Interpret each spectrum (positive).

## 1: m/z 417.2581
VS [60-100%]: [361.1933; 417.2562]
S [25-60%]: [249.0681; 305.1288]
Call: C25H38O3P+; most likely C25H37O3P as [M+H]+. No structure assigned. Retention time: 4.7 min.
Structure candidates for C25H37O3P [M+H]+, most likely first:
- CC(C)(C)c1ccc(OP(C)(=O)Oc2ccc(C(C)(C)C)cc2C(C)(C)C)cc1 (in silico) 8%
- Cc1ccc(OP(O)Oc2ccc(C(C)(C)C)cc2C(C)(C)C)c(C(C)(C)C)c1 5%
- Cc1cc(C(C)(C)C)ccc1OP(O)Oc1ccc(C(C)(C)C)cc1C(C)(C)C 4%
- other 83%
Peaks:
- 249.0681 = C13H14O3P+
- 305.1288 = C17H22O3P+
- 361.1933 = C21H30O3P+ loss of C4H8
- 417.2562 = C25H38O3P+ precursor

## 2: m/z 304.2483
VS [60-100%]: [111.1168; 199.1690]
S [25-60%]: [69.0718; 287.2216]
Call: Ion formula C16H34NO4+; adduct and structure open. Class: Carboxylic acids and derivatives. Retention time: 1.6 min.
Peaks:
- 111.1168 = C8H15+
- 199.1690 = C12H23O2+
- 287.2216 = C16H31O4+ loss of NH3

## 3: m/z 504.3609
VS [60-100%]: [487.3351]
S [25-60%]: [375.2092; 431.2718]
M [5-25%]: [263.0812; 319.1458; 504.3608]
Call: Ion formula C30H51NO3P+; adduct and structure open. This ion alone may not settle the call. Retention time: 5.0 min.
Peaks:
- 319.1458 = C18H24O3P+
- 375.2092 = C22H32O3P+
- 431.2718 = C26H40O3P+ loss of C4H11N
- 487.3351 = C30H48O3P+ loss of NH3
- 504.3608 = C30H51NO3P+ precursor

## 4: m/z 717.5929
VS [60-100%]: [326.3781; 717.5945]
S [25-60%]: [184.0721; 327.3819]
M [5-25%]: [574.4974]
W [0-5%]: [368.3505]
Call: C40H82N2O6P+; most likely C40H81N2O6P as [M+H]+. No structure assigned. Retention time: 5.5 min.
Peaks:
- 184.0721 = C5H15NO4P+
- 326.3781 = C22H48N+
- 368.3505 = C23H46NO2+
- 574.4974 = C33H69NO4P+
- 717.5945 = C40H82N2O6P+ precursor

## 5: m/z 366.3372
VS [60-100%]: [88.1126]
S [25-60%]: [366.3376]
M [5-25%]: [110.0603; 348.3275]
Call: Ion formula C23H44NO2+; adduct and structure open. Retention time: 4.1 min.
Structure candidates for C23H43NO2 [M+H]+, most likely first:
- N-pentyl-11-[(2S,3R)-3-pentyloxiran-2-yl]undec-9-enamide, CCCCCNC(=O)CCCCCCCC=CCC1OC1CCCCC 25%
- other 75%
Peaks:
- 88.1126 = C5H14N+
- 110.0603 = C6H8NO+
- 348.3275 = C23H42NO+ loss of H2O
- 366.3376 = C23H44NO2+ precursor

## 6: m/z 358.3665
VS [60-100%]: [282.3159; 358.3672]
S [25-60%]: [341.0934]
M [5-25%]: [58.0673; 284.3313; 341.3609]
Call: Ion formula C22H48NO2+; adduct and structure open. Class: Organonitrogen compounds. Retention time: 5.7 min.
Peaks:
- 282.3159 = C19H40N+ loss of C3H8O2
- 284.3313 = C19H42N+ loss of C3H6O2
- 358.3672 = C22H48NO2+ precursor

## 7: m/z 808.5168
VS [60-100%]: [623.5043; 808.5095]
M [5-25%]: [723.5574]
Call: Lipid: PS 38:6 (C44H74NO10P, [M+H]+). Retention time: 5.3 min.

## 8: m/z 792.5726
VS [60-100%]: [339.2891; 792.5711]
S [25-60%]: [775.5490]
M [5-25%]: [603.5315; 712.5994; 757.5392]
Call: C42H83NO10P+; most likely C42H79O10P as [M+NH4]+. No structure assigned. Class: Glycerophospholipids. Retention time: 5.7 min.
Peaks:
- 339.2891 = C21H39O3+
- 603.5315 = C39H71O4+
- 757.5392 = C42H78O9P+ loss of H2O + NH3
- 775.5490 = C42H80O10P+ loss of NH3
- 792.5711 = C42H83NO10P+ precursor

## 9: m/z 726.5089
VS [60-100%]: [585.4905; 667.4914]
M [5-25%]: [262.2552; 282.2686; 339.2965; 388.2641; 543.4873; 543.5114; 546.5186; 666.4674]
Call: PE 35:4, C40H72NO8P, [M+H]+; phosphatidylethanolamine by its class-specific fragments. Sum composition; the individual chains are not resolved. Retention time: 6.1 min.
Peaks:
- 388.2641 = C27H34NO+
- 543.4873 = C33H68O3P+
- 543.5114 = C37H67O2+
- 585.4905 = C38H65O4+
- 667.4914 = C38H70NO6P+•

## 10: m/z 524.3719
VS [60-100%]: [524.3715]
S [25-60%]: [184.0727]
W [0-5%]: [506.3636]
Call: Ion formula C26H55NO7P+; adduct and structure open. Class: Glycerophospholipids. Retention time: 2.2 min.
Peaks:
- 184.0727 = C5H15NO4P+
- 524.3715 = C26H55NO7P+ precursor

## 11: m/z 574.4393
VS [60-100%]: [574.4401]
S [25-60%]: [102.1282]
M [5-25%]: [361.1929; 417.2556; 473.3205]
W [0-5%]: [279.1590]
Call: No confident match or formula. Retention time: 4.6 min.

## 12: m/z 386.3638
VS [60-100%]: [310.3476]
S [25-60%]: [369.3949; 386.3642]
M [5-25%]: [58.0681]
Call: Ion formula C23H48NO3+; adduct and structure open. Retention time: 6.4 min.
Peaks:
- 310.3476 = C21H44N+ loss of C2H4O3
- 386.3642 = C23H48NO3+ precursor

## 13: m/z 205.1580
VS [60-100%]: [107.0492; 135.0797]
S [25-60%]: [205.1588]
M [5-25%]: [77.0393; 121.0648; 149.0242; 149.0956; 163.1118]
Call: Ion formula C14H21O+; adduct and structure open. Retention time: 0.9 min.
Peaks:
- 77.0393 = C6H5+
- 107.0492 = C7H7O+ loss of C7H14
- 121.0648 = C8H9O+ loss of C6H12
- 135.0797 = C9H11O+ loss of C5H10
- 149.0956 = C10H13O+ loss of C4H8
- 163.1118 = C11H15O+ loss of C3H6
- 205.1588 = C14H21O+ precursor

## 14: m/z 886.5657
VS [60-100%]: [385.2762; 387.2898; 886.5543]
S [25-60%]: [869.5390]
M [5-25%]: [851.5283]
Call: Ion formula C50H81NO10P+; adduct and structure open. Class: Glycerophospholipids. Retention time: 5.0 min.
Peaks:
- 387.2898 = C25H39O3+
- 886.5543 = C50H81NO10P+ precursor

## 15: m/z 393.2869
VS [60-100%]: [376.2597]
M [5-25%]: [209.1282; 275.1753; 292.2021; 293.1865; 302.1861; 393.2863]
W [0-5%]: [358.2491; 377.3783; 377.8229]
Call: Ion formula C21H37N4O3+; adduct and structure open. Class: Benzene and substituted derivatives. Retention time: 0.5 min.
Peaks:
- 209.1282 = C11H17N2O2+
- 275.1753 = C16H23N2O2+
- 292.2021 = C16H26N3O2+
- 293.1865 = C16H25N2O3+
- 302.1861 = C19H26O3+•
- 358.2491 = C21H32N3O2+ loss of H2O + NH3
- 376.2597 = C21H34N3O3+ loss of NH3
- 393.2863 = C21H37N4O3+ precursor

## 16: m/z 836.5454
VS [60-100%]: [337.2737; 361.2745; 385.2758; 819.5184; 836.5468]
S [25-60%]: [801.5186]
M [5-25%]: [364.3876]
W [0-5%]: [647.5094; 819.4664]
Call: Ion formula C46H79NO10P+; adduct and structure open. Class: Glycerophospholipids. Retention time: 4.7 min.
Peaks:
- 337.2737 = C21H37O3+
- 361.2745 = C23H37O3+
- 819.5184 = C46H76O10P+ loss of NH3
- 836.5468 = C46H79NO10P+ precursor

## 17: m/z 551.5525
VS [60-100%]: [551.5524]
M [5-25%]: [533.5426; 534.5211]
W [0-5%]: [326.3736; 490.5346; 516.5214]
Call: Ion formula C35H71N2O2+; adduct and structure open. Retention time: 6.0 min.
Peaks:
- 490.5346 = C34H68N+ loss of CH3NO2
- 533.5426 = C35H69N2O+ loss of H2O
- 534.5211 = C35H68NO2+ loss of NH3
- 551.5524 = C35H71N2O2+ precursor

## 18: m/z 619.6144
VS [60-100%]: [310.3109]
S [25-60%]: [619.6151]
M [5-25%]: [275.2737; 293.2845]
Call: Ion formula C40H79N2O2+; adduct and structure open. Retention time: 3.6 min.
Peaks:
- 275.2737 = C20H35+
- 293.2845 = C20H37O+
- 310.3109 = C20H40NO+
- 619.6151 = C40H79N2O2+ precursor

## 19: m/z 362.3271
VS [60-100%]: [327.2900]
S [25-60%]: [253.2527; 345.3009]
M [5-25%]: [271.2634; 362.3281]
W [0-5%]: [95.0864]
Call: Ion formula C20H44NO4+; adduct and structure open. Class: Glycerolipids. Retention time: 3.2 min.
Peaks:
- 95.0864 = C7H11+
- 253.2527 = C17H33O+
- 271.2634 = C17H35O2+ loss of C3H9NO2
- 327.2900 = C20H39O3+ loss of H2O + NH3
- 345.3009 = C20H41O4+ loss of NH3
- 362.3281 = C20H44NO4+ precursor

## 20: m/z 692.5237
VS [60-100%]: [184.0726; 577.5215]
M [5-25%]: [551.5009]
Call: Ion formula C37H75NO8P+; adduct and structure open. Class: Glycerophospholipids. Retention time: 6.3 min.
Peaks:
- 184.0726 = C5H15NO4P+
- 551.5009 = C35H67O4+

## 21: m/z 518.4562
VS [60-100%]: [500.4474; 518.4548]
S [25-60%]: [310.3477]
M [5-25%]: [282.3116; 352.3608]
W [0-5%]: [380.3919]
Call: Formula C33H59NO3 ([M+H]+), rings plus double bonds: 5. No structure assigned. Retention time: 6.5 min.
Peaks:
- 310.3477 = C21H44N+
- 500.4474 = C33H58NO2+ loss of H2O
- 518.4548 = C33H60NO3+ precursor

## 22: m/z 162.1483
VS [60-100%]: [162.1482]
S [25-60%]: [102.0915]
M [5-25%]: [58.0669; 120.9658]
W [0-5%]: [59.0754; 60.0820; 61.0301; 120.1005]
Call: Ion formula C8H20NO2+; adduct and structure open. Retention time: 0.4 min.
Structure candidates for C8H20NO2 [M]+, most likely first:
- CCCOC(O)C[N+](C)(C)C (in silico) 14%
- CC(C)OC(O)C[N+](C)(C)C (in silico) 7%
- 2,4-dihydroxypentyl(trimethyl)azanium, CC(O)CC(O)C[N+](C)(C)C 4%
- other 75%
Peaks:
- 102.0915 = C5H12NO+ loss of C3H8O
- 162.1482 = C8H20NO2+ precursor

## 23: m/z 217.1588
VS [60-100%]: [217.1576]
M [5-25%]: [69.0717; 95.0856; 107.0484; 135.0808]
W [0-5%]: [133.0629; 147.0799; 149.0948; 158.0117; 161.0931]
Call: Ion formula C15H21O+; adduct and structure open. Retention time: 1.0 min.
Peaks:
- 95.0856 = C7H11+
- 107.0484 = C7H7O+
- 135.0808 = C9H11O+ loss of C6H10
- 147.0799 = C10H11O+ loss of C5H10
- 217.1576 = C15H21O+ precursor

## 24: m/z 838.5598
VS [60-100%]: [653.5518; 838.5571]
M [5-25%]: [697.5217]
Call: Fragments are those of a phosphatidylserine. Mass fits PS 40:5, C46H80NO10P, as [M+H]+. Retention time: 6.1 min.

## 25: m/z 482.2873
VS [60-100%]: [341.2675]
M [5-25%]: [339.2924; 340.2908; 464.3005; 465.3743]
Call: Ion formula C22H45NO8P+; adduct and structure open. Class: Glycerophospholipids. Retention time: 1.8 min.
Peaks:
- 341.2675 = C20H37O4+

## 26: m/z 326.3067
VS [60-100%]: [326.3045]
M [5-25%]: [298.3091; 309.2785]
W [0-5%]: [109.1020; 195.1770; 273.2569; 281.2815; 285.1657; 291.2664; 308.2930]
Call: Ion formula C20H40NO2+; adduct and structure open. Retention time: 1.9 min.
Structure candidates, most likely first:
- 20-aminoicos-9-enoic acid, NCCCCCCCCCCC=CCCCCCCCC(=O)O as [M+H]+ 6%
- Sclareol, C=CC(C)(O)CCC1C(C)(O)CCC2C(C)(C)CCCC21C as [M+NH4]+ 4%
- other 90%
Peaks:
- 109.1020 = C8H13+
- 273.2569 = C20H33+ loss of 2 H2O + NH3
- 291.2664 = C20H35O+ loss of H2O + NH3
- 298.3091 = C19H40NO+ loss of CO
- 308.2930 = C20H38NO+ loss of H2O
- 309.2785 = C20H37O2+ loss of NH3
- 326.3045 = C20H40NO2+ precursor

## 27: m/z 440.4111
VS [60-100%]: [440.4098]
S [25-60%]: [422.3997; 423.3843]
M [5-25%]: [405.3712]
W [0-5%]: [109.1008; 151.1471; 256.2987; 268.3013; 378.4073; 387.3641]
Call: Ion formula C27H54NO3+; adduct and structure open. Retention time: 3.0 min.
Peaks:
- 109.1008 = C8H13+
- 151.1471 = C11H19+
- 256.2987 = C17H38N+
- 268.3013 = C18H38N+
- 378.4073 = C26H52N+ loss of CH2O3
- 387.3641 = C27H47O+ loss of 2 H2O + NH3
- 405.3712 = C27H49O2+ loss of H2O + NH3
- 422.3997 = C27H52NO2+ loss of H2O
- 423.3843 = C27H51O3+ loss of NH3
- 440.4098 = C27H54NO3+ precursor

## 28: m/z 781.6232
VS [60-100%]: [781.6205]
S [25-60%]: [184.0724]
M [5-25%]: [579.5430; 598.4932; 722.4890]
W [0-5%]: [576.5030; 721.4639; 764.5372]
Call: [M+H]+ of SM 40:4;O2, C45H85N2O6P. Retention time: 6.3 min.
Peaks:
- 184.0724 = C5H15NO4P+
- 579.5430 = C36H71N2O3+
- 598.4932 = C35H69NO4P+
- 781.6205 = C45H86N2O6P+ precursor

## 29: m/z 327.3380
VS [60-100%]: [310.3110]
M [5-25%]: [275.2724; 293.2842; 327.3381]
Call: C20H43N2O+; most likely C20H42N2O as [M+H]+. No structure assigned. Retention time: 3.6 min.
Peaks:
- 310.3110 = C20H40NO+ loss of NH3
- 327.3381 = C20H43N2O+ precursor

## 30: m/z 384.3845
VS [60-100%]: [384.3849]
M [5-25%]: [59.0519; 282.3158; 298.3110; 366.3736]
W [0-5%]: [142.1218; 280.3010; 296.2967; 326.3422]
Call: Ion formula C24H50NO2+; adduct and structure open. Retention time: 5.6 min.
Peaks:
- 142.1218 = C8H16NO+
- 280.3010 = C19H38N+
- 282.3158 = C19H40N+
- 298.3110 = C19H40NO+ loss of C5H10O
- 326.3422 = C21H44NO+ loss of C3H6O
- 366.3736 = C24H48NO+ loss of H2O
- 384.3849 = C24H50NO2+ precursor

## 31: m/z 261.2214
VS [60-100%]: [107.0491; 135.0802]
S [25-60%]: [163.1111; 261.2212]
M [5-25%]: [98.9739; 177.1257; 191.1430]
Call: Ion formula C18H29O+; adduct and structure open. Retention time: 1.9 min.
Peaks:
- 107.0491 = C7H7O+
- 135.0802 = C9H11O+
- 163.1111 = C11H15O+ loss of C7H14
- 191.1430 = C13H19O+ loss of C5H10
- 261.2212 = C18H29O+ precursor

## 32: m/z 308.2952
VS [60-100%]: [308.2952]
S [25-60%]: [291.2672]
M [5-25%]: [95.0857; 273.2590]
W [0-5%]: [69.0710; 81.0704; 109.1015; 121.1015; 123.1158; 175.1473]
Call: Ion formula C20H38NO+; adduct and structure open. Retention time: 2.9 min.
Peaks:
- 81.0704 = C6H9+
- 95.0857 = C7H11+
- 109.1015 = C8H13+
- 121.1015 = C9H13+
- 123.1158 = C9H15+
- 273.2590 = C20H33+ loss of H2O + NH3
- 291.2672 = C20H35O+ loss of NH3
- 308.2952 = C20H38NO+ precursor

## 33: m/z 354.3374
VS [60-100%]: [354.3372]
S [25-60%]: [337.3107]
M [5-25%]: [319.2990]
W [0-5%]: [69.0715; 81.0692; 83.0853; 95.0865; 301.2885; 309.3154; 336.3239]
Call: Ion formula C22H44NO2+; adduct and structure open. Retention time: 2.5 min.
Peaks:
- 81.0692 = C6H9+
- 83.0853 = C6H11+
- 95.0865 = C7H11+
- 301.2885 = C22H37+ loss of 2 H2O + NH3
- 309.3154 = C21H41O+ loss of CH3NO
- 319.2990 = C22H39O+ loss of H2O + NH3
- 336.3239 = C22H42NO+ loss of H2O
- 337.3107 = C22H41O2+ loss of NH3
- 354.3372 = C22H44NO2+ precursor

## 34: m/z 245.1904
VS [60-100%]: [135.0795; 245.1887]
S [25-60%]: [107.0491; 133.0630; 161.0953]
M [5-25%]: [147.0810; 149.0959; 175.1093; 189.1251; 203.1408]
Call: Ion formula C17H25O+; adduct and structure open. Retention time: 1.3 min.
Peaks:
- 107.0491 = C7H7O+
- 135.0795 = C9H11O+
- 147.0810 = C10H11O+ loss of C7H14
- 149.0959 = C10H13O+ loss of C7H12
- 161.0953 = C11H13O+ loss of C6H12
- 245.1887 = C17H25O+ precursor

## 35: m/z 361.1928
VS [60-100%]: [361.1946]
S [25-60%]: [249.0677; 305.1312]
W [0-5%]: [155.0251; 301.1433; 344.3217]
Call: C21H30O3P+; most likely C21H29O3P as [M+H]+. No structure assigned. Class: Benzene and substituted derivatives. Retention time: 4.6 min.
Peaks:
- 249.0677 = C13H14O3P+
- 305.1312 = C17H22O3P+ loss of C4H8
- 361.1946 = C21H30O3P+ precursor

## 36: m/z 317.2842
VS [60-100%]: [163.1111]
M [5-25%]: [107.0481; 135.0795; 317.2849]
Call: Ion formula probably C22H37O+. Retention time: 3.3 min.
Peaks:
- 107.0481 = C7H7O+
- 135.0795 = C9H11O+
- 163.1111 = C11H15O+
- 317.2849 = C22H37O+ precursor

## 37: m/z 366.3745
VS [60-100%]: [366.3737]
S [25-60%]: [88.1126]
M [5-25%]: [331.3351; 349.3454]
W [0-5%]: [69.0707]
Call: Ion formula C24H48NO+; adduct and structure open. Retention time: 5.4 min.
Peaks:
- 69.0707 = C5H9+
- 88.1126 = C5H14N+
- 331.3351 = C24H43+ loss of H2O + NH3
- 349.3454 = C24H45O+ loss of NH3
- 366.3737 = C24H48NO+ precursor

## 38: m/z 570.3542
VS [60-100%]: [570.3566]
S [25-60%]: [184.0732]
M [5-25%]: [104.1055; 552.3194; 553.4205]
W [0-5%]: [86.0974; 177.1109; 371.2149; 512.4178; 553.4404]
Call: [M+H]+ of LPC 22:5, C30H52NO7P (rule-based lipid annotation). Retention time: 1.6 min.
Peaks:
- 184.0732 = C5H15NO4P+
- 552.3194 = C30H49O7P+•
- 570.3566 = C30H53NO7P+ precursor

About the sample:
Species: Mus musculus
Material: dorsal root ganglia
Time: 24 weeks of age
Strain: C57BL/6
Treatment: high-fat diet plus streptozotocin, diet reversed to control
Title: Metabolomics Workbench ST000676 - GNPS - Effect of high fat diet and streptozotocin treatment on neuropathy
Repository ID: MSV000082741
